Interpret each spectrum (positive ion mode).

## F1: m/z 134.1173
58.065; 1 [C3H8N+ loss of C3H8O2] / 72.081; 13 [C4H10N+ loss of C2H6O2] / 88.076; 1 [C4H10NO+ loss of C2H6O] / 90.091; 17 [C4H12NO+ loss of C2H4O] / 102.091; 1 [C5H12NO+ loss of CH4O] / 134.117; 100 [C6H16NO2+ (precursor)]
Composition C6H16NO2+; not identified further. Likely class: Organonitrogen compounds. (p = 1.00). Eluted at 0.3 min.
Possible structures (probability): bis(2-hydroxyethyl)-dimethylazanium, C[N+](C)(CCO)CCO as [M]+ 46%; Ethyl diethanolamine, CCN(CCO)CCO as [M+H]+ 3%; other 51%

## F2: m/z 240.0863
55.055; 17 [C4H7+] / 67.055; 9 [C5H7+] / 70.065; 12 [C4H8N+] / 83.049; 4 / 84.081; 19 [C5H10N+] / 85.065; 46 [C5H9O+] / 87.044; 11 [C4H7O2+] / 95.060; 6 / 101.060; 25 [C5H9O2+] / 109.076; 27 / 110.060; 48 [C6H8NO+] / 111.044; 11 [C6H7O2+] / 112.087; 6 / 123.068; 11 [C7H9NO+•] / 130.086; 7 / 140.034; 100 [C6H6NO3+] / 150.055; 27 [C8H8NO2+ loss of C3H6O3] / 175.123; 7 / 176.071; 4 / 176.107; 7 / 179.056; 8 / 194.081; 46 [C10H12NO3+ loss of CH2O2] / 194.117; 26 / 195.113; 4 / 222.076; 9 [C11H12NO4+ loss of H2O] / 222.112; 8 / 224.090; 19 / 240.086; 99 [C11H14NO5+ (precursor)]
Likely formula C11H13NO5 ([M+H]+, ion C11H14NO5+). (p = 0.94). Eluted at 0.4 min.

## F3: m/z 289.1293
60.056; 6 / 127.039; 7 [C6H7O3+] / 212.071; 19 [C13H10NO2+ loss of CH7N3O] / 230.081; 74 [C13H12NO3+ loss of CH5N3] / 271.118; 7 [C14H15N4O2+ loss of H2O] / 287.223; 5 / 289.128; 100 [C14H17N4O3+ (precursor)]
Best ion formula, uncertain: C14H17N4O3+. (p = 0.63). Eluted at 0.6 min.

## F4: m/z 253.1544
57.070; 2 / 67.055; 8 [C5H7+] / 70.065; 3 [C4H8N+] / 84.081; 6 [C5H10N+] / 85.065; 41 [C5H9O+] / 87.044; 2 / 91.911; 1 / 95.049; 3 [C6H7O+] / 99.044; 1 / 123.055; 3 [C6H7N2O+] / 123.092; 51 [C7H11N2+] / 124.040; 1 / 124.076; 3 [C7H10NO+] / 126.055; 2 / 133.065; 2 / 134.160; 2 / 136.061; 10 / 136.076; 5 [C8H10NO+] / 150.055; 2 / 152.070; 2 [C8H10NO2+] / 164.070; 2 / 172.798; 1 / 180.102; 2 / 207.116; 2 / 207.149; 9 [C12H19N2O+ loss of CH2O2] / 235.108; 6 / 236.092; 3 / 253.155; 100 [C13H21N2O3+ (precursor)]
Composition C13H21N2O3+; not identified further. (p = 0.99). Eluted at 0.4 min.

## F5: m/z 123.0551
67.055; 1 [C5H7+ loss of CN2O] / 68.050; 1 [C4H6N+ loss of C2HNO] / 72.937; 2 / 78.034; 2 [C5H4N+ loss of CH3NO] / 80.050; 14 [C5H6N+ loss of HNCO] / 81.045; 9 [C4H5N2+ loss of C2H2O] / 90.948; 1 / 95.049; 5 / 95.060; 5 [C5H7N2+ loss of CO] / 96.044; 7 [C5H6NO+ loss of HCN] / 97.007; 1 / 99.055; 1 / 100.024; 2 / 101.008; 1 / 106.029; 9 [C6H4NO+ loss of NH3] / 112.039; 1 / 118.035; 1 / 119.019; 3 / 123.055; 100 [C6H7N2O+ (precursor)]
Composition C6H7N2O+; not identified further. (p = 1.00). Eluted at 0.3 min.

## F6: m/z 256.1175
70.065; 20 [C4H8N+] / 84.081; 24 [C5H10N+] / 85.028; 22 [C4H5O2+] / 85.065; 20 [C5H9O+] / 87.044; 3 / 96.080; 3 [C6H10N+] / 97.028; 6 [C5H5O2+] / 108.044; 21 [C6H6NO+] / 110.061; 3 [C6H8NO+] / 112.087; 4 / 116.070; 10 [C5H10NO2+] / 124.039; 3 [C6H6NO2+] / 126.055; 75 [C6H8NO2+] / 130.086; 4 [C6H12NO2+] / 136.076; 3 / 152.071; 4 [C8H10NO2+] / 155.082; 10 / 164.070; 6 [C9H10NO2+ loss of C3H8O3] / 166.086; 4 [C9H12NO2+ loss of C3H6O3] / 192.066; 3 [C10H10NO3+ loss of C2H8O2] / 192.101; 5 [C11H14NO2+ loss of CH2O2 + H2O] / 196.097; 4 [C10H14NO3+ loss of C2H4O2] / 210.113; 11 [C11H16NO3+ loss of CH2O2] / 211.144; 5 / 238.071; 5 / 238.108; 16 [C12H16NO4+ loss of H2O] / 239.139; 9 / 256.119; 100 [C12H18NO5+ (precursor)]
Composition C12H18NO5+; not identified further. (p = 0.99). Eluted at 0.4 min.

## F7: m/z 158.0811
53.039; 3 / 55.935; 6 / 70.065; 34 [C4H8N+ loss of C3H4O3] / 72.938; 2 / 83.061; 2 / 84.044; 49 [C4H6NO+ loss of C3H6O2] / 86.096; 2 / 95.049; 2 / 97.008; 7 / 97.029; 7 [C5H5O2+ loss of C2H7NO] / 98.060; 3 / 102.091; 6 [C5H12NO+ loss of C2O2] / 106.992; 5 / 111.055; 6 / 112.076; 100 [C6H10NO+ loss of CH2O2] / 112.112; 9 / 113.079; 2 / 116.071; 8 [C5H10NO2+ loss of C2H2O] / 117.959; 2 / 125.002; 14 / 125.023; 2 / 128.951; 3 / 130.050; 3 / 130.086; 6 [C6H12NO2+ loss of CO] / 135.946; 2 / 140.070; 2 / 146.961; 2 / 158.081; 91 [C7H12NO3+ (precursor)]
Composition C7H12NO3+; not identified further. (p = 1.00). Eluted at 0.5 min.
Possible structures (probability): 2-(ethylamino)pentanedioic acid, CCNC(CCC(=O)O)C(=O)O as [M+H-H2O]+ 10%; 1-ethyl-5-oxopyrrolidine-2-carboxylic acid, CCN1C(=O)CCC1C(=O)O as [M+H]+ 6%; other 84%

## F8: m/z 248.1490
55.997; 3 / 70.065; 4 [C4H8N+] / 71.049; 6 [C4H7O+] / 72.081; 8 [C4H10N+] / 84.045; 6 [C4H6NO+] / 85.065; 17 [C5H9O+] / 95.060; 5 / 118.086; 9 [C5H12NO2+] / 128.107; 31 [C7H14NO+] / 130.087; 6 [C6H12NO2+] / 130.124; 5 / 163.107; 5 / 174.112; 100 [C8H16NO3+ loss of C3H6O2] / 184.134; 15 / 188.094; 5 / 202.144; 8 [C10H20NO3+ loss of CH2O2] / 203.119; 6 / 240.221; 5 / 248.149; 82 [C11H22NO5+ (precursor)]
Likely formula C11H21NO5 ([M+H]+, ion C11H22NO5+). (p = 0.78). Eluted at 0.5 min.

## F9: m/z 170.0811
56.965; 2 / 70.065; 3 [C4H8N+] / 72.044; 3 [C3H6NO+ loss of C5H6O2] / 84.044; 28 [C4H6NO+ loss of C4H6O2] / 84.081; 2 [C5H10N+ loss of C3H2O3] / 96.044; 2 [C5H6NO+ loss of C3H6O2] / 96.068; 4 / 96.081; 11 [C6H10N+ loss of C2H2O3] / 98.060; 1 [C5H8NO+ loss of C3H4O2] / 100.076; 9 [C5H10NO+ loss of C3H2O2] / 108.044; 4 [C6H6NO+ loss of C2H6O2] / 108.081; 2 [C7H10N+ loss of CH2O3] / 109.076; 5 / 110.060; 4 [C6H8NO+ loss of C2H4O2] / 124.076; 12 [C7H10NO+ loss of CH2O2] / 124.087; 5 / 125.071; 4 / 126.055; 23 [C6H8NO2+ loss of C2H4O] / 126.102; 2 / 128.951; 3 / 128.985; 1 / 138.055; 1 [C7H8NO2+ loss of CH4O] / 142.087; 7 [C7H12NO2+ loss of CO] / 146.995; 4 / 152.071; 19 [C8H10NO2+ loss of H2O] / 152.082; 3 / 153.054; 3 [C8H9O3+ loss of NH3] / 170.081; 100 [C8H12NO3+ (precursor)]
Composition C8H12NO3+; not identified further. (p = 0.95). Eluted at 0.4 min.

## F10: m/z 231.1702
57.068; 2 / 57.070; 11 [C4H9+] / 70.065; 2 / 79.068; 2 / 84.081; 100 [C5H10N+] / 84.960; 2 / 85.028; 3 / 85.065; 11 [C5H9O+] / 91.960; 2 / 114.067; 3 / 129.102; 93 [C6H13N2O+] / 130.086; 51 [C6H12NO2+] / 147.113; 36 [C6H15N2O2+ loss of C5H8O] / 168.138; 11 [C10H18NO+ loss of CH5NO2] / 184.042; 3 / 185.045; 2 / 185.129; 2 / 186.112; 5 [C9H16NO3+ loss of C2H7N] / 195.149; 4 [C11H19N2O+ loss of 2 H2O] / 210.921; 2 / 213.159; 2 / 214.143; 3 / 231.170; 32 [C11H23N2O3+ (precursor)]
Likely formula C11H22N2O3 ([M+H]+, ion C11H23N2O3+). (p = 0.98). Eluted at 0.6 min.
Possible structures for C11H22N2O3 [M+H]+ (probability): 6-amino-2-(3-methylbutanoylamino)hexanoic acid, CC(C)CC(=O)NC(CCCCN)C(=O)O 12%; Lys-C5:0, CCCCC(=O)NC(CCCCN)C(=O)O (in silico) 12%; 2-amino-6-(pentanoylamino)hexanoic acid, CCCCC(=O)NCCCCC(N)C(=O)O (in silico) 3%; other 73%

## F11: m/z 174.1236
57.045; 21 [C2H5N2+] / 60.056; 3 / 60.081; 1 / 69.034; 1 / 70.065; 7 [C4H8N+] / 71.061; 23 [C3H7N2+] / 82.065; 3 [C5H8N+ loss of C2H8N2O2] / 84.045; 3 [C4H6NO+ loss of C3H10N2O] / 84.081; 1 / 85.028; 1 / 86.060; 4 [C4H8NO+ loss of C3H8N2O] / 87.044; 30 [C4H7O2+ loss of C3H9N3] / 88.087; 4 [C3H10N3+ loss of C4H6O2] / 104.071; 17 [C4H10NO2+ loss of C3H6N2] / 110.096; 1 / 114.055; 1 / 116.070; 5 [C5H10NO2+ loss of C2H6N2] / 125.071; 5 [C6H9N2O+ loss of CH7NO] / 128.070; 15 [C6H10NO2+ loss of CH6N2] / 128.107; 8 / 130.098; 1 [C5H12N3O+ loss of C2H4O] / 132.958; 3 / 143.081; 8 [C6H11N2O2+ loss of CH5N] / 150.969; 1 / 156.066; 4 / 156.102; 3 / 158.092; 1 [C6H12N3O2+ loss of CH4] / 174.124; 100 [C7H16N3O2+ (precursor)]
Likely formula C7H15N3O2 ([M+H]+, ion C7H16N3O2+). Likely class: Carboxylic acids and derivatives. (p = 0.92). Eluted at 0.4 min.
Possible structures for C7H15N3O2 [M+H]+ (probability): CN=C(NC)NCCCC(=O)O (in silico) 21%; other 79%

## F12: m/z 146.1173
55.055; 1 / 60.081; 61 [C3H10N+ loss of C4H6O2] / 69.070; 8 [C5H9+ loss of C2H7NO2] / 84.081; 2 / 86.060; 2 / 87.044; 100 [C4H7O2+ loss of C3H9N] / 87.080; 3 / 88.047; 3 / 100.076; 2 / 101.060; 4 / 128.107; 2 / 146.117; 94 [C7H16NO2+ (precursor)]
Composition C7H16NO2+; not identified further. (p = 1.00). Eluted at 0.3 min.

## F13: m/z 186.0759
55.055; 3 / 70.065; 4 / 72.081; 4 / 84.045; 8 [C4H6NO+] / 84.081; 3 / 86.096; 2 / 90.948; 3 / 98.060; 7 [C5H8NO+ loss of C3H4O3] / 99.044; 3 / 112.075; 27 [C6H10NO+ loss of C2H2O3] / 114.066; 18 / 115.086; 3 / 122.060; 3 / 126.055; 11 [C6H8NO2+ loss of C2H4O2] / 126.091; 4 / 128.071; 7 [C6H10NO2+ loss of C2H2O2] / 130.049; 4 / 132.958; 3 / 138.055; 10 [C7H8NO2+ loss of CH4O2] / 140.071; 100 [C7H10NO2+ loss of CH2O2] / 140.107; 13 / 144.066; 3 / 144.958; 7 / 158.081; 13 [C7H12NO3+ loss of CO] / 162.968; 4 / 168.066; 7 [C8H10NO3+ loss of H2O] / 168.114; 6 / 186.075; 43 [C8H12NO4+ (precursor)]
Composition C8H12NO4+; not identified further. (p = 1.00). Eluted at 0.4 min.

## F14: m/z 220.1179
57.070; 2 [C4H9+] / 59.050; 2 [C3H7O+] / 60.045; 5 / 69.070; 2 [C5H9+] / 72.045; 10 [C3H6NO+] / 73.029; 2 [C3H5O2+] / 85.065; 10 [C5H9O+] / 86.096; 3 [C5H12N+] / 87.080; 1 [C5H11O+] / 90.055; 100 [C3H8NO2+] / 95.049; 2 [C6H7O+] / 98.024; 7 [C4H4NO2+] / 103.075; 8 [C5H11O2+ (piece *C(O)C(C)(C)CO)] / 116.034; 16 [C4H6NO3+ (piece *C(=O)NCCC(=O)O)] / 124.076; 13 [C7H10NO+ loss of C2H8O4] / 132.102; 4 / 142.086; 7 [C7H12NO2+ loss of C2H6O3] / 161.060; 7 / 166.086; 2 [C9H12NO2+ loss of 3 H2O] / 173.128; 2 / 174.078; 1 / 174.113; 2 [C8H16NO3+ loss of CH2O2] / 175.074; 2 / 175.088; 1 / 177.054; 1 / 184.097; 25 [C9H14NO3+ loss of 2 H2O] / 202.107; 35 [C9H16NO4+ loss of H2O] / 220.117; 33 [C9H18NO5+ (precursor)]
Level 2: pantothenic acid | C9H17NO5 | [M+H]+ | OC(=O)CCNC(=O)C(O)C(C)(C)CO. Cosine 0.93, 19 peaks. Eluted at 0.5 min.

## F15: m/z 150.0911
53.039; 4 [C4H5+ loss of C5H7NO] / 56.965; 2 / 65.039; 2 [C5H5+ loss of C4H7NO] / 67.054; 8 [C5H7+ loss of C4H5NO] / 81.070; 2 [C6H9+ loss of C3H3NO] / 90.903; 6 / 91.054; 9 [C7H7+ loss of C2H5NO] / 93.070; 3 [C7H9+ loss of C2H3NO] / 94.065; 11 [C6H8N+ loss of C3H4O] / 95.049; 8 [C6H7O+ loss of C3H5N] / 95.085; 3 [C7H11+ loss of C2HNO] / 105.033; 8 [C7H5O+ loss of C2H7N] / 105.962; 2 / 106.065; 3 [C7H8N+ loss of C2H4O] / 107.085; 2 [C8H11+ loss of HNCO] / 109.028; 2 / 109.065; 3 [C7H9O+ loss of C2H3N] / 110.035; 2 / 119.049; 3 [C8H7O+ loss of CH5N] / 121.065; 10 [C8H9O+ loss of CH3N] / 122.019; 2 / 122.060; 16 [C7H8NO+ loss of C2H4] / 122.068; 2 / 123.044; 7 / 123.081; 2 [C8H11O+ loss of HCN] / 125.960; 2 / 132.102; 3 / 150.091; 100 [C9H12NO+ (precursor)]
Composition C9H12NO+; not identified further. (p = 0.98). Eluted at 0.5 min.

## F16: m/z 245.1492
58.066; 3 [C3H8N+] / 60.081; 7 [C3H10N+] / 70.065; 13 [C4H8N+] / 71.049; 1 [C4H7O+] / 72.081; 2 [C4H10N+] / 81.033; 1 [C5H5O+] / 84.081; 7 [C5H10N+] / 86.060; 1 [C4H8NO+] / 90.055; 2 [C3H8NO2+] / 100.076; 12 [C5H10NO+] / 114.055; 2 [C5H8NO2+] / 114.091; 4 [C6H12NO+] / 115.086; 2 [C5H11N2O+] / 116.071; 4 [C5H10NO2+] / 128.082; 1 / 128.107; 1 [C7H14NO+] / 130.086; 2 [C6H12NO2+] / 132.077; 7 / 140.071; 5 [C7H10NO2+] / 152.070; 2 [C8H10NO2+ loss of C3H11NO2] / 158.081; 5 [C7H12NO3+ loss of C4H9NO] / 174.102; 1 / 186.088; 5 / 198.124; 1 / 199.145; 4 [C10H19N2O2+ loss of CH2O2] / 200.128; 1 [C10H18NO3+ loss of CH3NO] / 228.100; 1 / 245.149; 100 [C11H21N2O4+ (precursor)]
Composition C11H21N2O4+; not identified further. (p = 0.99). Eluted at 0.3 min.

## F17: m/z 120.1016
56.050; 4 [C3H6N+ loss of C2H8O2] / 58.066; 48 [C3H8N+ loss of C2H6O2] / 59.069; 2 / 62.982; 1 / 72.081; 10 [C4H10N+ loss of CH4O2] / 73.084; 16 / 74.060; 8 [C3H8NO+ loss of C2H6O] / 76.076; 3 [C3H10NO+ loss of C2H4O] / 84.081; 3 / 93.045; 4 / 102.055; 2 / 102.091; 73 [C5H12NO+ loss of H2O] / 103.095; 2 / 120.102; 100 [C5H14NO2+ (precursor)]
Composition C5H14NO2+; not identified further. (p = 1.00). Eluted at 0.3 min.
Possible structures for C5H13NO2 [M+H]+ (probability): 1-hydroxy-2-(trimethylazaniumyl)ethanolate, C[N+](C)(C)CC([O-])O 47%; other 53%

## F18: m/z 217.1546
70.065; 6 [C4H8N+] / 71.049; 12 [C4H7O+] / 72.081; 2 [C4H10N+] / 84.081; 95 [C5H10N+] / 85.084; 2 / 88.076; 2 [C4H10NO+] / 100.076; 2 / 101.107; 2 [C5H13N2+] / 112.076; 4 [C6H10NO+] / 114.091; 2 / 115.086; 2 / 116.070; 3 [C5H10NO2+] / 128.071; 2 / 129.102; 100 [C6H13N2O+ loss of C4H8O2] / 130.086; 50 [C6H12NO2+ loss of C4H9NO] / 147.113; 30 [C6H15N2O2+ loss of C4H6O] / 154.087; 3 / 154.122; 14 [C9H16NO+ loss of CH5NO2] / 157.097; 2 / 158.081; 7 / 172.096; 3 / 175.119; 2 / 181.133; 7 [C10H17N2O+ loss of 2 H2O] / 199.107; 2 / 199.144; 5 [C10H19N2O2+ loss of H2O] / 200.104; 2 / 200.128; 6 [C10H18NO3+ loss of NH3] / 217.155; 31 [C10H21N2O3+ (precursor)]
Neutral formula C10H20N2O3 ([M+H]+); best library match Lys-C4:0, SMILES NCCCCC(NC(=O)CCC)C(=O)O. Alternative with the same formula: C4:0 N-Acyl Lysine (CCCC(=O)NCCCCC(N)C(=O)O). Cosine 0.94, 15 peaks. Eluted at 0.4 min.

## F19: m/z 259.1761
69.034; 3 [C4H5O+] / 70.065; 20 [C4H8N+] / 84.081; 11 [C5H10N+] / 96.044; 3 [C5H6NO+] / 100.075; 5 [C5H10NO+] / 113.071; 4 [C5H9N2O+] / 114.091; 14 [C6H12NO+] / 115.087; 33 [C5H11N2O+] / 116.071; 19 [C5H10NO2+] / 121.064; 3 [C8H9O+] / 128.107; 3 [C7H14NO+] / 129.930; 3 / 142.123; 5 [C8H16NO+] / 144.113; 4 [C6H14N3O+] / 158.092; 13 [C6H12N3O2+] / 172.108; 5 [C7H14N3O2+ loss of C4H9NO] / 185.128; 21 [C9H17N2O2+ loss of C2H6N2O] / 186.112; 33 [C9H16NO3+ loss of C2H7N3] / 189.135; 25 [C7H17N4O2+ loss of C4H6O] / 220.176; 3 / 228.135; 5 [C10H18N3O3+ loss of CH5N] / 242.152; 5 / 259.176; 100 [C11H23N4O3+ (precursor)]
Likely formula C11H22N4O3 ([M+H]+, ion C11H23N4O3+). (p = 0.88). Eluted at 0.5 min.
Possible structures for C11H22N4O3 [M+H]+ (probability): CCCC(=O)NC(CCCNC(N)=NC)C(=O)O (in silico) 17%; other 83%

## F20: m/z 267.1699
67.055; 6 [C5H7+] / 85.065; 32 [C5H9O+] / 86.891; 2 / 136.062; 18 / 137.107; 48 [C8H13N2+] / 146.136; 2 / 192.000; 2 / 221.165; 13 [C13H21N2O+ loss of CH2O2] / 234.111; 2 / 267.170; 100 [C14H23N2O3+ (precursor)]
Composition C14H23N2O3+; not identified further. (p = 0.99). Eluted at 0.6 min.

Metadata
Sample origin: Homo sapiens
MS platform: Q Exactive
Material: stool
Treatment: sleep restriction/sleep loss
Extract: ethanol-water (9:1)
Method: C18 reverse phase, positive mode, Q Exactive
Time: visit 2
Title: ONR Primary - Stool
